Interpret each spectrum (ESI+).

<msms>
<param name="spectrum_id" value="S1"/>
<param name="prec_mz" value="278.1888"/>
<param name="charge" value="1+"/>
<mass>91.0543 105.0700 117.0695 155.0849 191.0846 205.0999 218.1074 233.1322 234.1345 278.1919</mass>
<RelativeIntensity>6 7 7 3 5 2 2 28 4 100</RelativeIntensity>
<assignment>"C7H7+ benzyl/tropylium" "C8H9+ loss of C12H15N" "C9H9+ loss of C11H15N" "C12H11+ loss of C8H13N" "C15H11+ loss of C5H13N" "C16H13+ from *C=C1c2ccccc2CCc2ccccc21" "" "C18H17+ loss of C2H7N" "" "C20H24N+ (precursor)"</assignment>
</msms>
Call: Putatively Amitriptyline (C20H23N, [M+H]+): CN(C)CCC=C1c2ccccc2CCc2ccccc21 A positional isomer or stereoisomer could give the same spectrum. It comes off at 0.8 min.

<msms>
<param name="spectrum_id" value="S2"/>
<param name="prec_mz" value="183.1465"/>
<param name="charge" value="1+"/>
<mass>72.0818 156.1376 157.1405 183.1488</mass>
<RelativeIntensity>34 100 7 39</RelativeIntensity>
<assignment>"C4H10N+ loss of C6H9NO" "C9H18NO+ loss of HCN" "" "C10H19N2O+ (precursor)"</assignment>
</msms>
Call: Ion C10H19N2O+, likely [M+H]+ of C10H18N2O; structure open. It comes off at 0.9 min.
Structure candidates, most likely first: N-(1-cyano-2-methylpropyl)-3-methylbutanamide, CC(C)CC(=O)NC(C#N)C(C)C as [M+H]+, p=0.08; Valrocemide, CCCC(CCC)C(=O)NCC(N)=O as [M+H-H2O]+, p=0.04; N-(1-cyano-2-methylpropyl)-2,2-dimethylpropanamide, CC(C)C(C#N)NC(=O)C(C)(C)C as [M+H]+, p=0.04; something else, p=0.84

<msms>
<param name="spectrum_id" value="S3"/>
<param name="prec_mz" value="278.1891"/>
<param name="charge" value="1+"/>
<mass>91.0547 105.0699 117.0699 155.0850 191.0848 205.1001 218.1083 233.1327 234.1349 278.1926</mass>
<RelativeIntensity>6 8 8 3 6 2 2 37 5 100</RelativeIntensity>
<assignment>"C7H7+ benzyl/tropylium" "C8H9+ loss of C12H15N" "C9H9+ loss of C11H15N" "C12H11+ loss of C8H13N" "C15H11+ loss of C5H13N" "C16H13+ from *C=C1c2ccccc2CCc2ccccc21" "" "C18H17+ loss of C2H7N" "" "C20H24N+ (precursor)"</assignment>
</msms>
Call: Amitriptyline, C20H23N, [M+H]+, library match (level 2). SMILES CN(C)CCC=C1c2ccccc2CCc2ccccc21 Isomers are not excluded. It comes off at 0.7 min.

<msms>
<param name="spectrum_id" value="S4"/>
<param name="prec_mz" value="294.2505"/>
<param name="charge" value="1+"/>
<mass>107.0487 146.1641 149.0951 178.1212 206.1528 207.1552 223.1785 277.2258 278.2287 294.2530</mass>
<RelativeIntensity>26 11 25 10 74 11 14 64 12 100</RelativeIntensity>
<assignment>"C7H7O+ loss of C10H25N3" "C7H20N3+ loss of C10H12O" "C10H13O+ loss of C7H19N3" "C11H16NO+ loss of C6H16N2" "C13H20NO+ loss of C4H12N2" "" "C13H23N2O+ loss of C4H9N" "C17H29N2O+ loss of NH3" "" "C17H32N3O+ (precursor)"</assignment>
</msms>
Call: Ion C17H32N3O+, likely [M+H]+ of C17H31N3O; structure open. It comes off at 0.5 min.

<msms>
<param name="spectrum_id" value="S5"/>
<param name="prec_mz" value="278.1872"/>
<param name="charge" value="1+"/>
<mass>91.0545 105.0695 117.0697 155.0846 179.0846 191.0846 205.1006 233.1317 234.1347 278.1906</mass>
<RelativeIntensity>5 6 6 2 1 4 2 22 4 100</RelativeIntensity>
<assignment>"C7H7+ loss of C13H17N" "C8H9+ loss of C12H15N" "C9H9+ loss of C11H15N" "C12H11+ loss of C8H13N" "C14H11+ loss of C6H13N" "C15H11+ loss of C5H13N" "C16H13+ loss of C4H11N" "C18H17+ loss of C2H7N" "" "C20H24N+ (precursor)"</assignment>
</msms>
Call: The ion is C20H24N+. Class: Dibenzocycloheptenes. It comes off at 0.9 min.

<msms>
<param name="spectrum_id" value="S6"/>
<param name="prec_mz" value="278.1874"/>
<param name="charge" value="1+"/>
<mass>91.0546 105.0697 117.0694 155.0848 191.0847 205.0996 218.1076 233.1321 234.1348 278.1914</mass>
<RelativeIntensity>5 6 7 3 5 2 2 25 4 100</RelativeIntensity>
<assignment>"C7H7+ loss of C13H17N" "C8H9+ loss of C12H15N" "C9H9+ loss of C11H15N" "C12H11+ loss of C8H13N" "C15H11+ loss of C5H13N" "C16H13+ loss of C4H11N" "" "C18H17+ loss of C2H7N" "" "C20H24N+ (precursor)"</assignment>
</msms>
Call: The ion is C20H24N+. It comes off at 0.5 min.

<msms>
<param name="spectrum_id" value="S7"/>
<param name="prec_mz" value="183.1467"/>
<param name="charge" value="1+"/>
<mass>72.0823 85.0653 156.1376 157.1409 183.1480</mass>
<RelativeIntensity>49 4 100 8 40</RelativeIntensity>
<assignment>"C4H10N+ loss of C6H9NO" "C5H9O+ loss of C5H10N2" "C9H18NO+ loss of HCN" "" "C10H19N2O+ (precursor)"</assignment>
</msms>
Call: Ion C10H19N2O+, likely [M+H]+ of C10H18N2O; structure open. It comes off at 0.5 min.
Structure candidates, most likely first: N-(1-cyano-2-methylpropyl)-3-methylbutanamide, CC(C)CC(=O)NC(C#N)C(C)C as [M+H]+, p=0.08; Valrocemide, CCCC(CCC)C(=O)NCC(N)=O as [M+H-H2O]+, p=0.04; N-(1-cyano-2-methylpropyl)-2,2-dimethylpropanamide, CC(C)C(C#N)NC(=O)C(C)(C)C as [M+H]+, p=0.04; something else, p=0.84

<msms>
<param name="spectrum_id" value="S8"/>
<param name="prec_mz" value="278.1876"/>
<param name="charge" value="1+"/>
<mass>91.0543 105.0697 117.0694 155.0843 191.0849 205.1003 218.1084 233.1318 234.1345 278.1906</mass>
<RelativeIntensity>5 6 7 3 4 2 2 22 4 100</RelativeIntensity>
<assignment>"C7H7+ benzyl/tropylium" "C8H9+ loss of C12H15N" "C9H9+ loss of C11H15N" "C12H11+ loss of C8H13N" "C15H11+ loss of C5H13N" "C16H13+ from *C=C1c2ccccc2CCc2ccccc21" "" "C18H17+ loss of C2H7N" "" "C20H24N+ (precursor)"</assignment>
</msms>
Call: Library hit: Amitriptyline; C20H23N; [M+H]+; CN(C)CCC=C1c2ccccc2CCc2ccccc21. It comes off at 0.9 min.

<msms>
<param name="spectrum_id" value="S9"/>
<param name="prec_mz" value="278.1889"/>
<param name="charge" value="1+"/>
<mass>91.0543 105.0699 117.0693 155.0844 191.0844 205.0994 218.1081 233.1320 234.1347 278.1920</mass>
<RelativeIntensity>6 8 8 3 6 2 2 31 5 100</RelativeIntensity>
<assignment>"C7H7+ benzyl/tropylium" "C8H9+ loss of C12H15N" "C9H9+ loss of C11H15N" "C12H11+ loss of C8H13N" "C15H11+ loss of C5H13N" "C16H13+ from *C=C1c2ccccc2CCc2ccccc21" "" "C18H17+ loss of C2H7N" "" "C20H24N+ (precursor)"</assignment>
</msms>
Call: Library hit: Amitriptyline; C20H23N; [M+H]+; CN(C)CCC=C1c2ccccc2CCc2ccccc21. It comes off at 0.8 min.

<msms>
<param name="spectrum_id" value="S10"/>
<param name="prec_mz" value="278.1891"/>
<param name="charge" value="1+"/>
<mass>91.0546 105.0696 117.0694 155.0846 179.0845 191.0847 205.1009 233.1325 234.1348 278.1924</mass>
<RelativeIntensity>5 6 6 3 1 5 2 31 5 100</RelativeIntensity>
<assignment>"C7H7+ benzyl/tropylium" "C8H9+ loss of C12H15N" "C9H9+ loss of C11H15N" "C12H11+ loss of C8H13N" "C14H11+ loss of C6H13N" "C15H11+ loss of C5H13N" "C16H13+ from *C=C1c2ccccc2CCc2ccccc21" "C18H17+ loss of C2H7N" "" "C20H24N+ (precursor)"</assignment>
</msms>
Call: C20H23N, seen as [M+H]+. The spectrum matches Amitriptyline, CN(C)CCC=C1c2ccccc2CCc2ccccc21 (MSI level 2). It comes off at 0.7 min.

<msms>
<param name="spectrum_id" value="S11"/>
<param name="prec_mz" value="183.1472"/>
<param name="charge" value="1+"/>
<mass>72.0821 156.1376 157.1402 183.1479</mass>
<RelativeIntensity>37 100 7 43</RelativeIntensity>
<assignment>"C4H10N+ loss of C6H9NO" "C9H18NO+ loss of HCN" "" "C10H19N2O+ (precursor)"</assignment>
</msms>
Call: Ion C10H19N2O+, likely [M+H]+ of C10H18N2O; structure open. It comes off at 0.8 min.
Structure candidates, most likely first: N-(1-cyano-2-methylpropyl)-3-methylbutanamide, CC(C)CC(=O)NC(C#N)C(C)C as [M+H]+, p=0.08; Valrocemide, CCCC(CCC)C(=O)NCC(N)=O as [M+H-H2O]+, p=0.04; N-(1-cyano-2-methylpropyl)-2,2-dimethylpropanamide, CC(C)C(C#N)NC(=O)C(C)(C)C as [M+H]+, p=0.04; something else, p=0.84

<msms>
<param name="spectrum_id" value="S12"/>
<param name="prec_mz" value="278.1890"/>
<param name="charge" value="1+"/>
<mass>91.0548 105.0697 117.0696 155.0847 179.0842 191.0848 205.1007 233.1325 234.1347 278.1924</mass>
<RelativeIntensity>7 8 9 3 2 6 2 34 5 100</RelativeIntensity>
<assignment>"C7H7+ benzyl/tropylium" "C8H9+ loss of C12H15N" "C9H9+ loss of C11H15N" "C12H11+ loss of C8H13N" "C14H11+ loss of C6H13N" "C15H11+ loss of C5H13N" "C16H13+ from *C=C1c2ccccc2CCc2ccccc21" "C18H17+ loss of C2H7N" "" "C20H24N+ (precursor)"</assignment>
</msms>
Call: Level 2: Amitriptyline | C20H23N | [M+H]+ | CN(C)CCC=C1c2ccccc2CCc2ccccc21. It comes off at 0.7 min.

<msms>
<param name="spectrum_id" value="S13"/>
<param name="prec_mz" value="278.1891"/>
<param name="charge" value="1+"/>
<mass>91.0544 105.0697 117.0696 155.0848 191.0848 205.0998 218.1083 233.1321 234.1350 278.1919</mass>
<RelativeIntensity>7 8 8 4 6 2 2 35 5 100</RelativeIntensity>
<assignment>"C7H7+ benzyl/tropylium" "C8H9+ loss of C12H15N" "C9H9+ loss of C11H15N" "C12H11+ loss of C8H13N" "C15H11+ loss of C5H13N" "C16H13+ from *C=C1c2ccccc2CCc2ccccc21" "" "C18H17+ loss of C2H7N" "" "C20H24N+ (precursor)"</assignment>
</msms>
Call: C20H23N, seen as [M+H]+. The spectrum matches Amitriptyline, CN(C)CCC=C1c2ccccc2CCc2ccccc21 (MSI level 2). It comes off at 0.8 min.

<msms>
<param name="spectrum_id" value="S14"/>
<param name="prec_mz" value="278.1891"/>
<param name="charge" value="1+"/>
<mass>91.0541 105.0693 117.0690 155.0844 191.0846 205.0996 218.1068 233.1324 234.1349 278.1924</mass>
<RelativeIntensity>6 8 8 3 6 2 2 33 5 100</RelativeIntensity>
<assignment>"C7H7+ benzyl/tropylium" "C8H9+ loss of C12H15N" "C9H9+ loss of C11H15N" "C12H11+ loss of C8H13N" "C15H11+ loss of C5H13N" "C16H13+ from *C=C1c2ccccc2CCc2ccccc21" "" "C18H17+ loss of C2H7N" "" "C20H24N+ (precursor)"</assignment>
</msms>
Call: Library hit: Amitriptyline; C20H23N; [M+H]+; CN(C)CCC=C1c2ccccc2CCc2ccccc21. It comes off at 0.7 min.

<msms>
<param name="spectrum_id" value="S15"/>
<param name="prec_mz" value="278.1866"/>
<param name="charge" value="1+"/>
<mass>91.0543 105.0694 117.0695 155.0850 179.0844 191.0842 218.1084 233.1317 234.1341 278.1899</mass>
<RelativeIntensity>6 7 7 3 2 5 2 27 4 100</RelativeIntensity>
<assignment>"C7H7+ loss of C13H17N" "C8H9+ loss of C12H15N" "C9H9+ loss of C11H15N" "C12H11+ loss of C8H13N" "C14H11+ loss of C6H13N" "C15H11+ loss of C5H13N" "" "C18H17+ loss of C2H7N" "" "C20H24N+ (precursor)"</assignment>
</msms>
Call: The ion is C20H24N+. Class: Dibenzocycloheptenes. It comes off at 0.9 min.

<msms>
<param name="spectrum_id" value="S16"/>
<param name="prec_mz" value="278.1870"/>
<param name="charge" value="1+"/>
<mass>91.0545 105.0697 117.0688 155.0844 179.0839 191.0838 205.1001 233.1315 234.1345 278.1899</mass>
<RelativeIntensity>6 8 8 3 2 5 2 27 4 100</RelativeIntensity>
<assignment>"C7H7+ loss of C13H17N" "C8H9+ loss of C12H15N" "C9H9+ loss of C11H15N" "C12H11+ loss of C8H13N" "C14H11+ loss of C6H13N" "C15H11+ loss of C5H13N" "C16H13+ loss of C4H11N" "C18H17+ loss of C2H7N" "" "C20H24N+ (precursor)"</assignment>
</msms>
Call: The ion is C20H24N+. It comes off at 0.9 min.

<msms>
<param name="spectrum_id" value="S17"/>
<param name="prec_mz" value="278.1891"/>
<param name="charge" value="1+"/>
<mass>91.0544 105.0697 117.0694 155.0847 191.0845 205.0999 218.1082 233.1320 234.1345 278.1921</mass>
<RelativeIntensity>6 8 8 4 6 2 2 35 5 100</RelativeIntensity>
<assignment>"C7H7+ benzyl/tropylium" "C8H9+ loss of C12H15N" "C9H9+ loss of C11H15N" "C12H11+ loss of C8H13N" "C15H11+ loss of C5H13N" "C16H13+ from *C=C1c2ccccc2CCc2ccccc21" "" "C18H17+ loss of C2H7N" "" "C20H24N+ (precursor)"</assignment>
</msms>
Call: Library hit: Amitriptyline; C20H23N; [M+H]+; CN(C)CCC=C1c2ccccc2CCc2ccccc21. A positional isomer or stereoisomer could give the same spectrum. It comes off at 0.8 min.

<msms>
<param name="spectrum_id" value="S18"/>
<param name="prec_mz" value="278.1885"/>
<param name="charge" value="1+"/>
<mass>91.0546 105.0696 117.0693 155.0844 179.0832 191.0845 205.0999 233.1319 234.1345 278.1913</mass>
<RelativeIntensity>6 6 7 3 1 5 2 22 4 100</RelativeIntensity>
<assignment>"C7H7+ benzyl/tropylium" "C8H9+ loss of C12H15N" "C9H9+ loss of C11H15N" "C12H11+ loss of C8H13N" "C14H11+ loss of C6H13N" "C15H11+ loss of C5H13N" "C16H13+ from *C=C1c2ccccc2CCc2ccccc21" "C18H17+ loss of C2H7N" "" "C20H24N+ (precursor)"</assignment>
</msms>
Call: Neutral formula C20H23N ([M+H]+); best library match Amitriptyline, SMILES CN(C)CCC=C1c2ccccc2CCc2ccccc21. Stereochemistry is not determined. It comes off at 0.8 min.

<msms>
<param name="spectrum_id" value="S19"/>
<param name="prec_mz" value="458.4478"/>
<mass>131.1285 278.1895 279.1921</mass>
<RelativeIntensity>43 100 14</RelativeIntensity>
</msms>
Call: No confident match or formula. It comes off at 0.6 min.

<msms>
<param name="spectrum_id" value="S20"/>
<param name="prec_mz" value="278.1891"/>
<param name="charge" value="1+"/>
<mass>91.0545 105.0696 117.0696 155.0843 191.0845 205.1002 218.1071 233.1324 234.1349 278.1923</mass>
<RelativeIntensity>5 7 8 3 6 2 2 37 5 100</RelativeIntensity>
<assignment>"C7H7+ benzyl/tropylium" "C8H9+ loss of C12H15N" "C9H9+ loss of C11H15N" "C12H11+ loss of C8H13N" "C15H11+ loss of C5H13N" "C16H13+ from *C=C1c2ccccc2CCc2ccccc21" "" "C18H17+ loss of C2H7N" "" "C20H24N+ (precursor)"</assignment>
</msms>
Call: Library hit: Amitriptyline; C20H23N; [M+H]+; c1ccc2c(c1)C(=CCCN(C)C)c1ccccc1CC2. It comes off at 0.7 min.

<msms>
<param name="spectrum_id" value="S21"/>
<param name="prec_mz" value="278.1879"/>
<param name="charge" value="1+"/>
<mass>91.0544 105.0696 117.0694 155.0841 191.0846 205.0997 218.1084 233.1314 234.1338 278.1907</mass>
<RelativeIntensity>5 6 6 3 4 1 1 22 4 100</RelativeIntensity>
<assignment>"C7H7+ benzyl/tropylium" "C8H9+ loss of C12H15N" "C9H9+ loss of C11H15N" "C12H11+ loss of C8H13N" "C15H11+ loss of C5H13N" "C16H13+ from *C=C1c2ccccc2CCc2ccccc21" "" "C18H17+ loss of C2H7N" "" "C20H24N+ (precursor)"</assignment>
</msms>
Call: [M+H]+, C20H23N, CN(C)CCC=C1c2ccccc2CCc2ccccc21, Amitriptyline [level 2]. It comes off at 0.8 min.

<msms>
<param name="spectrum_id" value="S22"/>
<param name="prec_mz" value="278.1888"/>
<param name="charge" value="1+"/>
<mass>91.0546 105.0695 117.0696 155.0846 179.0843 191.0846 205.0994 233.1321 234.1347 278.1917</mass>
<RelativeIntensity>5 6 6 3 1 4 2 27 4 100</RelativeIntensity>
<assignment>"C7H7+ benzyl/tropylium" "C8H9+ loss of C12H15N" "C9H9+ loss of C11H15N" "C12H11+ loss of C8H13N" "C14H11+ loss of C6H13N" "C15H11+ loss of C5H13N" "C16H13+ from *C=C1c2ccccc2CCc2ccccc21" "C18H17+ loss of C2H7N" "" "C20H24N+ (precursor)"</assignment>
</msms>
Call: Putatively Amitriptyline (C20H23N, [M+H]+): CN(C)CCC=C1c2ccccc2CCc2ccccc21 No standard was run, so an isomer is possible. It comes off at 0.8 min.

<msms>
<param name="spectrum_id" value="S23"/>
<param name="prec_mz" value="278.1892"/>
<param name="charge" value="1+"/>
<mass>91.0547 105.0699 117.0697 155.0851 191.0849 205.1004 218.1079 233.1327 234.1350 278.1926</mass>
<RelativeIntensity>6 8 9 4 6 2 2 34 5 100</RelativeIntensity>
<assignment>"C7H7+ benzyl/tropylium" "C8H9+ loss of C12H15N" "C9H9+ loss of C11H15N" "C12H11+ loss of C8H13N" "C15H11+ loss of C5H13N" "C16H13+ from *C=C1c2ccccc2CCc2ccccc21" "" "C18H17+ loss of C2H7N" "" "C20H24N+ (precursor)"</assignment>
</msms>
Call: [M+H]+, C20H23N, CN(C)CCC=C1c2ccccc2CCc2ccccc21, Amitriptyline [level 2] No standard was run, so an isomer is possible. Possibly an in-source product of S19. It comes off at 0.7 min.

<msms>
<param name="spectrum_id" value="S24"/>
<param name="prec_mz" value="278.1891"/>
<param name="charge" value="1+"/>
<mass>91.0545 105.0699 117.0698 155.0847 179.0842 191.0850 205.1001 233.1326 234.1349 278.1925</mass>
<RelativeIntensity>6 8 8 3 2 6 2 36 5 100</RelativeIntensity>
<assignment>"C7H7+ benzyl/tropylium" "C8H9+ loss of C12H15N" "C9H9+ loss of C11H15N" "C12H11+ loss of C8H13N" "C14H11+ loss of C6H13N" "C15H11+ loss of C5H13N" "C16H13+ from *C=C1c2ccccc2CCc2ccccc21" "C18H17+ loss of C2H7N" "" "C20H24N+ (precursor)"</assignment>
</msms>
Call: [M+H]+, C20H23N, c12ccccc1C(=CCCN(C)C)c1ccccc1CC2, Amitriptyline [level 2]. It comes off at 0.7 min.

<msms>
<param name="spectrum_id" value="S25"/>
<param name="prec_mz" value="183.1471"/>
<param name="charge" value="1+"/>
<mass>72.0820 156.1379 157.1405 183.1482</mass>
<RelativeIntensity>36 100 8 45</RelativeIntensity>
<assignment>"C4H10N+ loss of C6H9NO" "C9H18NO+ loss of HCN" "" "C10H19N2O+ (precursor)"</assignment>
</msms>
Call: Ion C10H19N2O+, likely [M+H]+ of C10H18N2O; structure open. It comes off at 0.8 min.
Structure candidates, most likely first: N-(1-cyano-2-methylpropyl)-3-methylbutanamide, CC(C)CC(=O)NC(C#N)C(C)C as [M+H]+, p=0.08; Valrocemide, CCCC(CCC)C(=O)NCC(N)=O as [M+H-H2O]+, p=0.04; N-(1-cyano-2-methylpropyl)-2,2-dimethylpropanamide, CC(C)C(C#N)NC(=O)C(C)(C)C as [M+H]+, p=0.04; something else, p=0.84

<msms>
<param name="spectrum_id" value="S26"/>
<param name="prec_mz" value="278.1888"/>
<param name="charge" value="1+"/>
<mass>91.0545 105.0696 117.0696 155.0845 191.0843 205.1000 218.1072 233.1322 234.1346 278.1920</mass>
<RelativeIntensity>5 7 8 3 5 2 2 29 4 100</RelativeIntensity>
<assignment>"C7H7+ benzyl/tropylium" "C8H9+ loss of C12H15N" "C9H9+ loss of C11H15N" "C12H11+ loss of C8H13N" "C15H11+ loss of C5H13N" "C16H13+ from *C=C1c2ccccc2CCc2ccccc21" "" "C18H17+ loss of C2H7N" "" "C20H24N+ (precursor)"</assignment>
</msms>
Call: Putatively Amitriptyline (C20H23N, [M+H]+): CN(C)CCC=C1c2ccccc2CCc2ccccc21. It comes off at 0.8 min.

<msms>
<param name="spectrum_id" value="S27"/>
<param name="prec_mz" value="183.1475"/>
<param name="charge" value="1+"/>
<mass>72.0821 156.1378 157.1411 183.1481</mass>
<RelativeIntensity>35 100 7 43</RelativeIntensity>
<assignment>"C4H10N+ loss of C6H9NO" "C9H18NO+ loss of HCN" "" "C10H19N2O+ (precursor)"</assignment>
</msms>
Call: Ion C10H19N2O+, likely [M+H]+ of C10H18N2O; structure open. It comes off at 0.6 min.
Structure candidates, most likely first: N-(1-cyano-2-methylpropyl)-3-methylbutanamide, CC(C)CC(=O)NC(C#N)C(C)C as [M+H]+, p=0.08; Valrocemide, CCCC(CCC)C(=O)NCC(N)=O as [M+H-H2O]+, p=0.04; N-(1-cyano-2-methylpropyl)-2,2-dimethylpropanamide, CC(C)C(C#N)NC(=O)C(C)(C)C as [M+H]+, p=0.04; something else, p=0.84

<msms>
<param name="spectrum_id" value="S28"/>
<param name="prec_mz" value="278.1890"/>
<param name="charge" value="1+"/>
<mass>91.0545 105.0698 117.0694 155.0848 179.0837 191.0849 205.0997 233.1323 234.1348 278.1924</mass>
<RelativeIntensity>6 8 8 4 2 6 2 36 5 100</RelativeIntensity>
<assignment>"C7H7+ benzyl/tropylium" "C8H9+ loss of C12H15N" "C9H9+ loss of C11H15N" "C12H11+ loss of C8H13N" "C14H11+ loss of C6H13N" "C15H11+ loss of C5H13N" "C16H13+ from *C=C1c2ccccc2CCc2ccccc21" "C18H17+ loss of C2H7N" "" "C20H24N+ (precursor)"</assignment>
</msms>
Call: C20H23N, seen as [M+H]+. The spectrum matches Amitriptyline, CN(C)CCC=C1c2ccccc2CCc2ccccc21 (MSI level 2). It comes off at 0.8 min.

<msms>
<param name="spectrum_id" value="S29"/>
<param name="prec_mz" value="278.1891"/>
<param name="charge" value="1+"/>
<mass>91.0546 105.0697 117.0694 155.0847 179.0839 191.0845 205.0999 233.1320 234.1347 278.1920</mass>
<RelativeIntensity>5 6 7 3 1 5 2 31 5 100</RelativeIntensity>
<assignment>"C7H7+ benzyl/tropylium" "C8H9+ loss of C12H15N" "C9H9+ loss of C11H15N" "C12H11+ loss of C8H13N" "C14H11+ loss of C6H13N" "C15H11+ loss of C5H13N" "C16H13+ from *C=C1c2ccccc2CCc2ccccc21" "C18H17+ loss of C2H7N" "" "C20H24N+ (precursor)"</assignment>
</msms>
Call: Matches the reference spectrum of Amitriptyline. Formula C20H23N, ion [M+H]+, structure CN(C)CCC=C1c2ccccc2CCc2ccccc21. It comes off at 0.8 min.

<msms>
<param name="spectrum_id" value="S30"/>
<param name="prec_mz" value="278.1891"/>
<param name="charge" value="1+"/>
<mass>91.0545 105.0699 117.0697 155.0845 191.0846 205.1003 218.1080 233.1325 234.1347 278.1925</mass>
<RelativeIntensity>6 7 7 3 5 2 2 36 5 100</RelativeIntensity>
<assignment>"C7H7+ benzyl/tropylium" "C8H9+ loss of C12H15N" "C9H9+ loss of C11H15N" "C12H11+ loss of C8H13N" "C15H11+ loss of C5H13N" "C16H13+ from *C=C1c2ccccc2CCc2ccccc21" "" "C18H17+ loss of C2H7N" "" "C20H24N+ (precursor)"</assignment>
</msms>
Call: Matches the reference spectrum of Amitriptyline. Formula C20H23N, ion [M+H]+, structure CN(C)CCC=C1c2ccccc2CCc2ccccc21. It comes off at 0.7 min.

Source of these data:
Organism: Euphorbia lathyris
Mass spectrometer: Maxis II q-TOF
Preparation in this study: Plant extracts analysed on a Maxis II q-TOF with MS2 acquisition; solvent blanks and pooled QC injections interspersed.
Material: stem
Study: Various plant parts
